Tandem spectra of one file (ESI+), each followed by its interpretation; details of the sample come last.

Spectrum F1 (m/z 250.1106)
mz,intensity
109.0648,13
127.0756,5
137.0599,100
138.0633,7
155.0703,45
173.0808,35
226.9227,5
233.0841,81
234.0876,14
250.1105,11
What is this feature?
Ion C10H20NO4S+, likely [M+NH4]+ of C10H16O4S; structure open. RT 1.2 min.
Peaks: 109.0648 C7H9O+ (C3H11NO3S lost) | 127.0756 C7H11O2+ (C3H9NO2S lost) | 137.0599 C8H9O2+ (C2H11NO2S lost) | 155.0703 C8H11O3+ (C2H9NOS lost) | 173.0808 C8H13O4+ (C2H7NS lost) | 233.0841 C10H17O4S+ (NH3 lost) | 250.1105 C10H20NO4S+ precursor

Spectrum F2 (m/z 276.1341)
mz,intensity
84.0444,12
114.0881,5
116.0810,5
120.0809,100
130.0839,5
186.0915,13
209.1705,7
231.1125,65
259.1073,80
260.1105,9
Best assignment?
The ion is C14H18N3O3+. RT 1.3 min.
Peaks: 84.0444 C4H6NO+ (C10H12N2O2 lost) | 116.0810 C4H10N3O+ (C10H8O2 lost) | 120.0809 C8H10N+ (C6H8N2O3 lost) | 186.0915 C12H12NO+ (C2H6N2O2 lost) | 231.1125 C13H15N2O2+ (CH3NO lost) | 259.1073 C14H15N2O3+ (NH3 lost)
Candidates for C14H17N3O3 [M+H]+, with the chance of each: Cyclo(S-Phe-S-Gln), NC(=O)CCC1NC(=O)C(Cc2ccccc2)NC1=O: 30% | something else: 70%

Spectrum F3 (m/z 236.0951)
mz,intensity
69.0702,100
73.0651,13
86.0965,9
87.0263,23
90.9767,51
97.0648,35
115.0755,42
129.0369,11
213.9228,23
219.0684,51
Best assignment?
The ion is C9H18NO4S+. RT 1.3 min.
Peaks: 69.0702 C5H9+ (C4H9NO4S lost) | 73.0651 C4H9O+ (C5H9NO3S lost) | 86.0965 C5H12N+ (C4H6O4S lost) | 87.0263 C4H7S+ (C5H11NO4 lost) | 97.0648 C6H9O+ (C3H9NO3S lost) | 115.0755 C6H11O2+ (C3H7NO2S lost) | 129.0369 C6H9OS+ (C3H9NO3 lost) | 219.0684 C9H15O4S+ (NH3 lost)

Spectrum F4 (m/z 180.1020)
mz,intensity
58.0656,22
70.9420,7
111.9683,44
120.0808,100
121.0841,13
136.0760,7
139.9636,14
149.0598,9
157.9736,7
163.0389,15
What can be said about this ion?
[M+H]+ of C10H13NO2: Methyl l-phenylalaninate, COC(=O)C(N)Cc1ccccc1. Class: Carboxylic acids and derivatives. RT 1.4 min.
Peaks: 58.0656 C3H8N+ (C7H6O2 lost) | 120.0808 C8H10N+ phenylalanine immonium | 136.0760 C8H10NO+ (C2H4O lost) | 149.0598 C9H9O2+ (CH5N lost)
Candidates for C10H13NO2 [M+H]+, with the chance of each: Methyl l-phenylalaninate, COC(=O)C(N)Cc1ccccc1: 96% | something else: 4%

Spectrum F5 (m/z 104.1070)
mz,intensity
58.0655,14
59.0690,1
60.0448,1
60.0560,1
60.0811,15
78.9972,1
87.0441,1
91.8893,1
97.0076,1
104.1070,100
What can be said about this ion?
[M]+ of C5H14NO: Choline, C[N+](C)(C)CCO. Class: Organonitrogen compounds. RT 1.5 min.
Peaks: 58.0655 C3H8N+ dimethyliminium | 60.0448 C2H6NO+ (C3H8 lost) | 60.0811 C3H10N+ protonated trimethylamine | 104.1070 C5H14NO+ precursor
Candidates for C5H14NO [M]+, with the chance of each: Choline, C[N+](C)(C)CCO: 97% | something else: 3%

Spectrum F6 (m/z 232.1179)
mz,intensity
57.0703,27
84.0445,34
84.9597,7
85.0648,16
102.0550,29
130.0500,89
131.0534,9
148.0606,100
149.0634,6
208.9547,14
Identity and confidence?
Ion C10H18NO5+, likely [M+H]+ of C10H17NO5; structure open. RT 1.7 min.
Peaks: 57.0703 C4H9+ (C6H9NO5 lost) | 84.0445 C4H6NO+ (C6H12O4 lost) | 85.0648 C5H9O+ (C5H9NO4 lost) | 102.0550 C4H8NO2+ (C6H10O3 lost) | 130.0500 C5H8NO3+ (C5H10O2 lost) | 148.0606 C5H10NO4+ (C5H8O lost)
Candidates for C10H17NO5 [M+H]+, with the chance of each: CC(C)CC(=O)NC(CCC(=O)O)C(=O)O: 32% | Glu-C5:0, CCCCC(=O)NC(CCC(=O)O)C(=O)O (in silico): 3% | something else: 65%

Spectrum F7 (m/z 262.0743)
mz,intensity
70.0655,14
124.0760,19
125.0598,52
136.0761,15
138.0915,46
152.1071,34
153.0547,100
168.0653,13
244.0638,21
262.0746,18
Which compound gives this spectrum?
Ion C10H16NO5S+, likely [M+H]+ of C10H15NO5S; structure open. RT 1.7 min.
Peaks: 70.0655 C4H8N+ (C6H8O5S lost) | 124.0760 C7H10NO+ (C3H6O4S lost) | 125.0598 C7H9O2+ (C3H7NO3S lost) | 136.0761 C8H10NO+ (C2H6O4S lost) | 138.0915 C8H12NO+ (C2H4O4S lost) | 152.1071 C9H14NO+ (CH2O4S lost) | 153.0547 C8H9O3+ (C2H7NO2S lost) | 168.0653 C8H10NO3+ (C2H6O2S lost) | 244.0638 C10H14NO4S+ (H2O lost) | 262.0746 C10H16NO5S+ precursor

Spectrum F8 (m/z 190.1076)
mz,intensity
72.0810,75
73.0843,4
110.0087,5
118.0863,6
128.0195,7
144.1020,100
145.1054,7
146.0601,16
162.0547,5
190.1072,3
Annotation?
The ion is C8H16NO4+. RT 1.8 min.
Peaks: 72.0810 C4H10N+ (C4H6O4 lost) | 118.0863 C5H12NO2+ (C3H4O2 lost) | 144.1020 C7H14NO2+ (CH2O2 lost) | 190.1072 C8H16NO4+ precursor

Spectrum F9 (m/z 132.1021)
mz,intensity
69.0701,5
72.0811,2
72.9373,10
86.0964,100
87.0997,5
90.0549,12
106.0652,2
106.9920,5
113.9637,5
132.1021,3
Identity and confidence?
Ion C6H14NO2+, likely [M+H]+ of C6H13NO2; structure open. RT 1.8 min.
Peaks: 69.0701 C5H9+ (CH5NO2 lost) | 86.0964 C5H12N+ (CH2O2 lost) | 90.0549 C3H8NO2+ (C3H6 lost) | 132.1021 C6H14NO2+ precursor
Candidates for C6H13NO2 [M+H]+, with the chance of each: Isoleucine, CCC(C)C(N)C(=O)O: 30% | Leucine, CC(C)CC(N)C(=O)O: 6% | something else: 64%

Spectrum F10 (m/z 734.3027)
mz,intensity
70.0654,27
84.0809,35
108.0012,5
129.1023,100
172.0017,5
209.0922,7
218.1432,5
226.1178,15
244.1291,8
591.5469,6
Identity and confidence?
Ion C29H48N7O13S+, likely [M+H]+ of C29H47N7O13S; structure open. Class: Polypeptides. RT 1.8 min.
Peaks: 70.0654 C4H8N+ | 84.0809 C5H10N+ | 129.1023 C6H13N2O+ | 209.0922 C10H13N2O3+ | 218.1432 C8H20N5S+ | 226.1178 C10H16N3O3+ | 244.1291 C10H18N3O4+
Candidates for C29H47N7O13S [M+H]+, with the chance of each: CSCCC(NC(=O)C(CC(=O)O)NC(=O)C1CCCN1C(=O)C(CCC(=O)O)NC(=O)C(CCCCN)NC(=O)C(N)CC(=O)O)C(=O)O (in silico): 10% | CSCCC(NC(=O)C(CC(=O)O)NC(=O)C1CCCN1C(=O)C(CCC(=O)O)NC(=O)C(CC(=O)O)NC(=O)C(N)CCCCN)C(=O)O (in silico): 4% | something else: 86%

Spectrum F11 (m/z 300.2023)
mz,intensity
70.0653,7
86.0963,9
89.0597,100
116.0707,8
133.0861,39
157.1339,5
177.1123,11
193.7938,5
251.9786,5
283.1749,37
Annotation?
[M+NH4]+ of C12H26O7: Hexaethylene glycol, OCCOCCOCCOCCOCCOCCO. Class: Organooxygen compounds. RT 1.9 min.
Peaks: 89.0597 C4H9O2+ (piece *CCOCCO) | 133.0861 C6H13O3+ (piece *CCOCCOCCO) | 283.1749 C12H27O7+ (NH3 lost)
Candidates for C12H26O7 [M+NH4]+, with the chance of each: Hexaethylene glycol, OCCOCCOCCOCCOCCOCCO: 91% | something else: 9%

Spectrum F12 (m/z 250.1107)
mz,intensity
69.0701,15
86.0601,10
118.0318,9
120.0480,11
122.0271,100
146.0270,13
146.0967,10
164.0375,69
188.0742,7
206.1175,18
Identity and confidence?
Ion C10H20NO4S+, likely [M+H]+ of C10H19NO4S; structure open. Class: Carboxylic acids and derivatives. RT 1.9 min.
Peaks: 69.0701 C5H9+ (C5H11NO4S lost) | 86.0601 C4H8NO+ (C6H12O3S lost) | 118.0318 C4H8NOS+ (C6H12O3 lost) | 120.0480 C4H10NOS+ (C6H10O3 lost) | 122.0271 C3H8NO2S+ (C7H12O2 lost) | 146.0270 C5H8NO2S+ (C5H12O2 lost) | 146.0967 C10H12N+ (H8O4S lost) | 164.0375 C5H10NO3S+ (C5H10O lost) | 188.0742 C8H14NO2S+ (C2H6O2 lost)
Candidates for C10H19NO4S [M+H]+, with the chance of each: N-acetylfelinine*, CC(=O)NC(CSC(C)(C)CCO)C(=O)O: 16% | CC(=O)NC(CSCCC(C)(C)O)C(=O)O: 4% | something else: 80%

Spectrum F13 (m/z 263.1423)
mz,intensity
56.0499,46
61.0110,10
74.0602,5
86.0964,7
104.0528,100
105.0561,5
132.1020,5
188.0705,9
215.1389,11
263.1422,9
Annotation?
Ion C11H23N2O3S+, likely [M+H]+ of C11H22N2O3S; structure open. Class: Carboxylic acids and derivatives. RT 1.9 min.
Peaks: 56.0499 C3H6N+ | 61.0110 C2H5S+ | 74.0602 C3H8NO+ (C8H15NO2S lost) | 86.0964 C5H12N+ (C6H11NO3S lost) | 104.0528 C4H10NS+ (C7H13NO3 lost) | 132.1020 C6H14NO2+ (C5H9NOS lost) | 215.1389 C10H19N2O3+ (CH4S lost) | 263.1422 C11H23N2O3S+ precursor
Candidates for C11H22N2O3S [M+H]+, with the chance of each: methionylisoleucine, CCC(C)C(NC(=O)C(N)CCSC)C(=O)O: 30% | Met-Leu, CSCCC(N)C(=O)NC(CC(C)C)C(=O)O: 17% | something else: 53%

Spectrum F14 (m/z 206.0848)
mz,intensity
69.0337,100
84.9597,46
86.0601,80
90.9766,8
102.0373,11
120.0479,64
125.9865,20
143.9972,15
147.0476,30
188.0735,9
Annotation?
Ion C8H16NO3S+, likely [M+H]+ of C8H15NO3S; structure open. RT 1.9 min.
Peaks: 69.0337 C4H5O+ (C4H11NO2S lost) | 86.0601 C4H8NO+ (C4H8O2S lost) | 102.0373 C4H8NS+ (C4H8O3 lost) | 120.0479 C4H10NOS+ (C4H6O2 lost) | 147.0476 C6H11O2S+ (C2H5NO lost) | 188.0735 C8H14NO2S+ (H2O lost)

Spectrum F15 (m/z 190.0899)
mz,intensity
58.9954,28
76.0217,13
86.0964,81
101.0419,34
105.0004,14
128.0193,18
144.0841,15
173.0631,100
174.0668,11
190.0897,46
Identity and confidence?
Ion C8H16NO2S+, likely [M+H]+ of C8H15NO2S; structure open. RT 1.9 min.
Peaks: 58.9954 C2H3S+ (C6H13NO2 lost) | 76.0217 C2H6NS+ (C6H10O2 lost) | 86.0964 C5H12N+ (C3H4O2S lost) | 101.0419 C5H9S+ (C3H7NO2 lost) | 105.0004 C3H5O2S+ (C5H11N lost) | 144.0841 C7H14NS+ (CH2O2 lost) | 173.0631 C8H13O2S+ (NH3 lost) | 190.0897 C8H16NO2S+ precursor
Candidates for C8H15NO2S [M+H]+, with the chance of each: 2-(2-methylpropyl)-1,3-thiazolidine-4-carboxylic acid, CC(C)CC1NC(C(=O)O)CS1: 35% | 2-butyl-1,3-thiazolidine-4-carboxylic acid, CCCCC1NC(C(=O)O)CS1: 17% | 2-butan-2-yl-1,3-thiazolidine-4-carboxylic acid, CCC(C)C1NC(C(=O)O)CS1: 3% | something else: 45%

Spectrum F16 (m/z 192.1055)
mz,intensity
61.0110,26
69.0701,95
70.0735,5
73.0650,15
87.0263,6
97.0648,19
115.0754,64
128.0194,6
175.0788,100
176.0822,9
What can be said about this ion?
The ion is C8H18NO2S+. RT 2.0 min.
Peaks: 61.0110 C2H5S+ (C6H13NO2 lost) | 69.0701 C5H9+ (C3H9NO2S lost) | 73.0650 C4H9O+ (C4H9NOS lost) | 87.0263 C4H7S+ (C4H11NO2 lost) | 97.0648 C6H9O+ (C2H9NOS lost) | 115.0754 C6H11O2+ (C2H7NS lost) | 175.0788 C8H15O2S+ (NH3 lost)

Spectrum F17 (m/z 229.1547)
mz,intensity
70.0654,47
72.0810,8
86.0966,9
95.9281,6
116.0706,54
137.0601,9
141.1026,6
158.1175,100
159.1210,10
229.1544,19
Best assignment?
Ion C11H21N2O3+, likely [M+H]+ of C11H20N2O3; structure open. RT 2.1 min.
Peaks: 70.0654 C4H8N+ (C7H13NO3 lost) | 72.0810 C4H10N+ (C7H11NO3 lost) | 86.0966 C5H12N+ (C6H9NO3 lost) | 116.0706 C5H10NO2+ (C6H11NO lost) | 137.0601 C8H9O2+ (C3H12N2O lost) | 141.1026 C7H13N2O+ (C4H8O2 lost) | 158.1175 C8H16NO2+ (C3H5NO lost) | 229.1544 C11H21N2O3+ precursor

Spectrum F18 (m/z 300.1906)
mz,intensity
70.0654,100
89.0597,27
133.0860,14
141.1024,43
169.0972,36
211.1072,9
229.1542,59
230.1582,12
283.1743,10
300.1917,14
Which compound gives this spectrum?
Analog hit: diprotin A | CCC(C)C(N)C(=O)N1CCCC1C(=O)NC(C(=O)O)C(C)CC | [M+H]+ | delta -42.0470 | -C3H6. (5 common, 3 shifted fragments) Ion C14H26N3O4+, neutral C14H25N3O4. Treat the relationship as a lead only. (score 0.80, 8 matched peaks). RT 2.1 min.
Peaks: 70.0654 C4H8N+ | 141.1024 C7H13N2O+ (C7H13NO3 lost) | 169.0972 C8H13N2O2+ (C6H13NO2 lost) | 229.1542 C11H21N2O3+ (C3H5NO lost) | 300.1917 C14H26N3O4+ precursor

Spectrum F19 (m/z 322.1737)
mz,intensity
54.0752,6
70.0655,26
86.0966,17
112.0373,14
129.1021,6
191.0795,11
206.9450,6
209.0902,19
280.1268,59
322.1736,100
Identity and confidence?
Ion C14H25N3NaO4+, likely [M+Na]+ of C14H25N3O4; structure open. This ion alone may not settle the call. RT 2.1 min.
Peaks: 70.0655 C4H8N+ | 86.0966 C5H12N+ | 112.0373 C3H7NNaO2+ | 129.1021 C6H13N2O+ (C8H12NNaO3 lost) | 191.0795 C8H12N2NaO2+ (C6H13NO2 lost) | 209.0902 C8H14N2NaO3+ (C6H11NO lost) | 280.1268 C11H19N3NaO4+ (C3H6 lost) | 322.1736 C14H25N3NaO4+ precursor

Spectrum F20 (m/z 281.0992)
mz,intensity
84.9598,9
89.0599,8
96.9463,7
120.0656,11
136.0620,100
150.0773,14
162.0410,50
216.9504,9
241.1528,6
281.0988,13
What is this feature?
Ion C10H13N6O4+, likely [M+H]+ of C10H12N6O4; structure open. RT 2.1 min.
Peaks: 89.0599 C4H9O2+ (C6H4N6O2 lost) | 120.0656 C4H10NO3+ (C6H3N5O lost) | 136.0620 C5H6N5+ (C5H7NO4 lost) | 150.0773 C6H8N5+ (C4H5NO4 lost) | 162.0410 C6H4N5O+ (C4H9NO3 lost) | 281.0988 C10H13N6O4+ precursor
Candidates for C10H12N6O4 [M+H]+, with the chance of each: 3-hydroxy-2-(7H-purin-6-ylcarbamoylamino)butanoic acid, CC(O)C(NC(=O)Nc1ncnc2nc[nH]c12)C(=O)O: 37% | something else: 63%

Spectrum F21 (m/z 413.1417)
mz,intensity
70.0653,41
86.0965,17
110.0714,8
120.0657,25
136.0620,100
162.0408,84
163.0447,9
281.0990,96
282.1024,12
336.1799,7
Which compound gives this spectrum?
Formula C15H20N6O8, ion [M+H]+. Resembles N6-Threonylcarbamoyladenosine (CC(O)C(NC(=O)Nc1ncnc2c1ncn2C1OC(CO)C(O)C1O)C(=O)O) but not peak for peak; possibly an isomer. Class: Nucleosides, nucleotides, and analogues / Purine nucleosides. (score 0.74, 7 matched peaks). RT 2.1 min.
Peaks: 120.0657 C4H10NO3+ | 136.0620 C5H6N5+ | 162.0408 C6H4N5O+ | 281.0990 C10H13N6O4+ (C5H8O4 lost)

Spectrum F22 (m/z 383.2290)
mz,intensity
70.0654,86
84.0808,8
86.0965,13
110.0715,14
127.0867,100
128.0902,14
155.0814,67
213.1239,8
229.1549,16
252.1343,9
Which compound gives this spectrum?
Ion C18H31N4O5+, likely [M+H]+ of C18H30N4O5; structure open. Class: Polypeptides. RT 2.1 min.
Peaks: 70.0654 C4H8N+ | 84.0808 C5H10N+ | 86.0965 C5H12N+ | 110.0715 C5H8N3+ | 127.0867 C6H11N2O+ | 155.0814 C7H11N2O2+ | 213.1239 C10H17N2O3+ (C8H14N2O2 lost) | 229.1549 C11H21N2O3+ (C7H10N2O2 lost) | 252.1343 C12H18N3O3+ (C6H13NO2 lost)
Candidates for C18H30N4O5 [M+H]+, with the chance of each: CC(C)CC(NC(=O)C1CCCN1C(=O)C1CCCN1C(=O)CN)C(=O)O (in silico): 10% | CCC(C)C(NC(=O)C1CCCN1C(=O)C1CCCN1C(=O)CN)C(=O)O (in silico): 6% | something else: 84%

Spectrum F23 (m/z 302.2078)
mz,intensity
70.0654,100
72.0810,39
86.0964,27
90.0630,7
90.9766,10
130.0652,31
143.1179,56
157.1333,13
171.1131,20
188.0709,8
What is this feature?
Ion C14H28N3O4+, likely [M+H]+ of C14H27N3O4; structure open. RT 2.1 min.
Peaks: 70.0654 C4H8N+ | 72.0810 C4H10N+ | 86.0964 C5H12N+ | 130.0652 C9H8N+ (C5H20N2O4 lost) | 143.1179 C7H15N2O+ (C7H13NO3 lost) | 157.1333 C8H17N2O+ (C6H11NO3 lost) | 171.1131 C8H15N2O2+ (C6H13NO2 lost)

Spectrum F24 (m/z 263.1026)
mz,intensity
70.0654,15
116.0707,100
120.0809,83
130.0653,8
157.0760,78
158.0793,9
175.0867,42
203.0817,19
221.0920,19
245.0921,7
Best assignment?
The ion is C13H15N2O4+. RT 2.2 min.
Peaks: 70.0654 C4H8N+ (C9H7NO4 lost) | 116.0707 C5H10NO2+ (C8H5NO2 lost) | 120.0809 C8H10N+ (C5H5NO4 lost) | 130.0653 C9H8N+ (C4H7NO4 lost) | 157.0760 C10H9N2+ (C3H6O4 lost) | 175.0867 C10H11N2O+ (C3H4O3 lost) | 203.0817 C11H11N2O2+ (C2H4O2 lost) | 221.0920 C11H13N2O3+ (C2H2O lost) | 245.0921 C13H13N2O3+ (H2O lost)
Candidates for C13H14N2O4 [M+H]+, with the chance of each: CC(=O)N1C(C(=O)O)CC2(O)c3ccccc3NC12: 16% | something else: 84%

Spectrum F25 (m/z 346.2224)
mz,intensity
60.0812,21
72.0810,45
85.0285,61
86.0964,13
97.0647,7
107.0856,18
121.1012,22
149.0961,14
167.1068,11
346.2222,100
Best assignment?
acylcarnitine; CAR 10:1;O2; C17H31NO6; [M+H]+. RT 2.2 min.
Peaks: 60.0812 C3H10N+ | 72.0810 C4H10N+ | 85.0285 C4H5O2+ | 86.0964 C5H12N+ | 97.0647 C6H9O+ | 107.0856 C8H11+ | 121.1012 C9H13+ | 149.0961 C10H13O+ (C7H19NO5 lost) | 167.1068 C10H15O2+ (C7H17NO4 lost) | 346.2222 C17H32NO6+ precursor

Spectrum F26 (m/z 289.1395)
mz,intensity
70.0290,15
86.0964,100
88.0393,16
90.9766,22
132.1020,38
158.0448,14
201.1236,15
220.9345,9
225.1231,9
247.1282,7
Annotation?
Ion C12H21N2O6+, likely [M+H]+ of C12H20N2O6; structure open. Class: Carboxylic acids and derivatives. RT 2.2 min.
Peaks: 70.0290 C3H4NO+ | 86.0964 C5H12N+ | 88.0393 C3H6NO2+ | 132.1020 C6H14NO2+ (C6H7NO4 lost) | 158.0448 C6H8NO4+ (C6H13NO2 lost) | 201.1236 C9H17N2O3+ (C3H4O3 lost) | 225.1231 C11H17N2O3+ (CH2O2 + H2O lost) | 247.1282 C10H19N2O5+ (C2H2O lost)

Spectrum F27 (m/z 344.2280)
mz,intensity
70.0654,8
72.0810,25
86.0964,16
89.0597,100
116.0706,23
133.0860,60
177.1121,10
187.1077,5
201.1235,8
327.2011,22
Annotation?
The ion is C14H34NO8+. Class: Organooxygen compounds. RT 2.2 min.
Peaks: 89.0597 C4H9O2+ | 133.0860 C6H13O3+ | 177.1121 C8H17O4+ (C6H17NO4 lost) | 327.2011 C14H31O8+ (NH3 lost)

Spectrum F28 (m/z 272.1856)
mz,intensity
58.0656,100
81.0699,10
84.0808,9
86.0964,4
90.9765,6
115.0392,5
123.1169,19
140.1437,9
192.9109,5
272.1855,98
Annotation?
Ion C14H26NO4+, likely [M+H]+ of C14H25NO4; structure open. Class: Fatty Acyls. RT 2.2 min.
Peaks: 58.0656 C3H8N+ | 81.0699 C6H9+ (C8H17NO4 lost) | 84.0808 C5H10N+ (C9H16O4 lost) | 86.0964 C5H12N+ (C9H14O4 lost) | 115.0392 C5H7O3+ (C9H19NO lost) | 123.1169 C9H15+ (C5H11NO4 lost) | 140.1437 C9H18N+ (C5H8O4 lost) | 272.1855 C14H26NO4+ precursor
Candidates for C14H25NO4 [M+H]+, with the chance of each: COC(=O)CCC(=O)OC1CC(C)(C)NC(C)(C)C1: 25% | CC1(C)CC(OC(=O)CCCC(=O)O)CC(C)(C)N1: 23% | CC(CC(=O)OC1CC(C)(C)NC(C)(C)C1)C(=O)O: 4% | something else: 48%

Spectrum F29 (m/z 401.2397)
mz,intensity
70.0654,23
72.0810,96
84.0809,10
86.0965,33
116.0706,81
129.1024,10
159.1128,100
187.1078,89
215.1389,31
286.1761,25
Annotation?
Ion C18H33N4O6+, likely [M+H]+ of C18H32N4O6; structure open. RT 2.2 min.
Peaks: 70.0654 C4H8N+ | 72.0810 C4H10N+ | 84.0809 C5H10N+ | 86.0965 C5H12N+ | 116.0706 C5H10NO2+ | 129.1024 C6H13N2O+ | 159.1128 C7H15N2O2+ | 187.1078 C8H15N2O3+ | 215.1389 C10H19N2O3+ (C8H14N2O3 lost) | 286.1761 C13H24N3O4+ (C5H9NO2 lost)

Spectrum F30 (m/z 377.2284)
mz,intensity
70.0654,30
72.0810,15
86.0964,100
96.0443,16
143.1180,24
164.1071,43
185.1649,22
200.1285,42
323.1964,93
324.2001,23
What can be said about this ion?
Ion C17H33N2O7+, likely [M+H]+ of C17H32N2O7; structure open. RT 2.3 min.
Peaks: 70.0654 C4H8N+ | 72.0810 C4H10N+ | 86.0964 C5H12N+ | 96.0443 C5H6NO+ | 143.1180 C7H15N2O+ | 164.1071 C10H14NO+ | 185.1649 C10H21N2O+ (C7H12O6 lost) | 200.1285 C10H18NO3+ (C7H15NO4 lost) | 323.1964 C17H27N2O4+ (3 H2O lost)

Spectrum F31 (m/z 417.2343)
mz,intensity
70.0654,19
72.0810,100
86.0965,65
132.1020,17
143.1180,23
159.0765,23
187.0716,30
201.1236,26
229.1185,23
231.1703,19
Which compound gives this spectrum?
Ion C18H33N4O7+, likely [M+H]+ of C18H32N4O7; structure open. RT 2.3 min.
Peaks: 70.0654 C4H8N+ | 72.0810 C4H10N+ | 86.0965 C5H12N+ | 132.1020 C6H14NO2+ | 143.1180 C7H15N2O+ | 159.0765 C6H11N2O3+ | 187.0716 C7H11N2O4+ | 201.1236 C9H17N2O3+ | 229.1185 C10H17N2O4+ (C8H16N2O3 lost) | 231.1703 C11H23N2O3+ (C7H10N2O4 lost)

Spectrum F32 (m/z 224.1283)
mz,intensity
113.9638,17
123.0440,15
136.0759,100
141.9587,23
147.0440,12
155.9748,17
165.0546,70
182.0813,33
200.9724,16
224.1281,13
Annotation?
The ion is C12H18NO3+. RT 2.3 min.
Peaks: 123.0440 C7H7O2+ (C5H11NO lost) | 136.0759 C8H10NO+ (C4H8O2 lost) | 147.0440 C9H7O2+ (C3H11NO lost) | 165.0546 C9H9O3+ (C3H9N lost) | 182.0813 C9H12NO3+ (C3H6 lost) | 224.1281 C12H18NO3+ precursor

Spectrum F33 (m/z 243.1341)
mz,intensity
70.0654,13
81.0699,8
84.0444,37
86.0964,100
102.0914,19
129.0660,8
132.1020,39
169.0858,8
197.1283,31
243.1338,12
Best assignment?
The ion is C11H19N2O4+. Class: Carboxylic acids and derivatives. RT 2.3 min.
Peaks: 70.0654 C4H8N+ (C7H11NO4 lost) | 81.0699 C6H9+ (C5H10N2O4 lost) | 84.0444 C4H6NO+ (C7H13NO3 lost) | 86.0964 C5H12N+ (C6H7NO4 lost) | 102.0914 C5H12NO+ (C6H7NO3 lost) | 129.0660 C5H9N2O2+ (C6H10O2 lost) | 132.1020 C6H14NO2+ (C5H5NO2 lost) | 169.0858 C9H13O3+ (C2H6N2O lost) | 197.1283 C10H17N2O2+ (CH2O2 lost) | 243.1338 C11H19N2O4+ precursor
Candidates, with the chance of each: Pyroglutamylleucine, CC(C)CC(NC(=O)C1CCC(=O)N1)C(=O)O as [M+H]+: 22% | CC(C)CC1NC(=O)C(CCC(=O)O)NC1=O as [M+H]+: 11% | Glu-Leu, CC(C)CC(NC(=O)C(N)CCC(=O)O)C(=O)O as [M+H-H2O]+: 6% | PyroglutamylIsoleucine, CCC(C)C(NC(=O)C1CCC(=O)N1)C(=O)O as [M+H]+: 4% | something else: 57%

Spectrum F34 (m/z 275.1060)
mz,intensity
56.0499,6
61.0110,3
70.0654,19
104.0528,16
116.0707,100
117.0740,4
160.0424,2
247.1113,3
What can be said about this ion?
Ion C11H19N2O4S+, likely [M+H]+ of C11H18N2O4S; structure open. Class: Carboxylic acids and derivatives. RT 2.4 min.
Peaks: 56.0499 C3H6N+ | 70.0654 C4H8N+ | 104.0528 C4H10NS+ (C7H9NO4 lost) | 116.0707 C5H10NO2+ (C6H9NO2S lost)
Candidates for C11H18N2O4S [M+H]+, with the chance of each: CSCCC(NC=O)C(=O)N1CCCC1C(=O)O (in silico): 23% | something else: 77%

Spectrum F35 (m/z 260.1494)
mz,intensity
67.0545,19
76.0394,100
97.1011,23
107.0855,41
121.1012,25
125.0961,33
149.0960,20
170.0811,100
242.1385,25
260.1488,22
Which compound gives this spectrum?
Ion C12H22NO5+, likely [M+H]+ of C12H21NO5; structure open. RT 2.4 min.
Peaks: 67.0545 C5H7+ (C7H15NO5 lost) | 76.0394 C2H6NO2+ (C10H16O3 lost) | 97.1011 C7H13+ (C5H9NO5 lost) | 107.0855 C8H11+ (C4H11NO5 lost) | 121.1012 C9H13+ (C3H9NO5 lost) | 125.0961 C8H13O+ (C4H9NO4 lost) | 149.0960 C10H13O+ (C2H9NO4 lost) | 170.0811 C8H12NO3+ (C4H10O2 lost) | 242.1385 C12H20NO4+ (H2O lost) | 260.1488 C12H22NO5+ precursor

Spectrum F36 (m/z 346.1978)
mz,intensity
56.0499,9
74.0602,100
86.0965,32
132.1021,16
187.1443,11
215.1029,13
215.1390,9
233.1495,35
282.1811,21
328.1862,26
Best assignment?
Ion C15H28N3O6+, likely [M+H]+ of C15H27N3O6; structure open. Class: Carboxylic acids and derivatives. RT 2.4 min.
Peaks: 56.0499 C3H6N+ | 74.0602 C3H8NO+ | 86.0965 C5H12N+ | 132.1021 C6H14NO2+ | 187.1443 C9H19N2O2+ (C6H9NO4 lost) | 215.1029 C9H15N2O4+ (C6H13NO2 lost) | 215.1390 C10H19N2O3+ (C5H9NO3 lost) | 233.1495 C10H21N2O4+ (C5H7NO2 lost) | 282.1811 C14H24N3O3+ (CH2O2 + H2O lost) | 328.1862 C15H26N3O5+ (H2O lost)

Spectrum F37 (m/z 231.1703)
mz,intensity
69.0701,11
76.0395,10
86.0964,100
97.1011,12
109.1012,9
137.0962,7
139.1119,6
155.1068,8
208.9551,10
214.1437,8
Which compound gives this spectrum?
Ion C11H23N2O3+, likely [M+H]+ of C11H22N2O3; structure open. Class: Carboxylic acids and derivatives. RT 2.5 min.
Peaks: 69.0701 C5H9+ (C6H14N2O3 lost) | 76.0395 C2H6NO2+ (C9H17NO lost) | 86.0964 C5H12N+ (C6H11NO3 lost) | 97.1011 C7H13+ (C4H10N2O3 lost) | 109.1012 C8H13+ (C3H10N2O3 lost) | 137.0962 C9H13O+ (C2H10N2O2 lost) | 139.1119 C9H15O+ (C2H8N2O2 lost) | 155.1068 C9H15O2+ (C2H8N2O lost) | 214.1437 C11H20NO3+ (NH3 lost)

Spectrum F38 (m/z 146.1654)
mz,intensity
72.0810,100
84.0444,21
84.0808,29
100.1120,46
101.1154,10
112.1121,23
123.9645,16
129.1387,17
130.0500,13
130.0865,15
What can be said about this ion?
[M+H]+ of C7H19N3: spermidine, NCCCCNCCCN. Class: Organonitrogen compounds. RT 2.5 min.
Peaks: 72.0810 C4H10N+ (piece *CCCCN) | 100.1120 C6H14N+ (CH6N2 lost) | 129.1387 C7H17N2+ (NH3 lost)
Candidates for C7H19N3 [M+H]+, with the chance of each: spermidine, NCCCCNCCCN: 94% | something else: 6%

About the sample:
Source: Mus sp.
Acquired on: Q Exactive
Material: small intestine lumen contents
Dataset: Mice GI lumen contents
Keywords: Metabolomics, Mice, Mice GI contents
Repository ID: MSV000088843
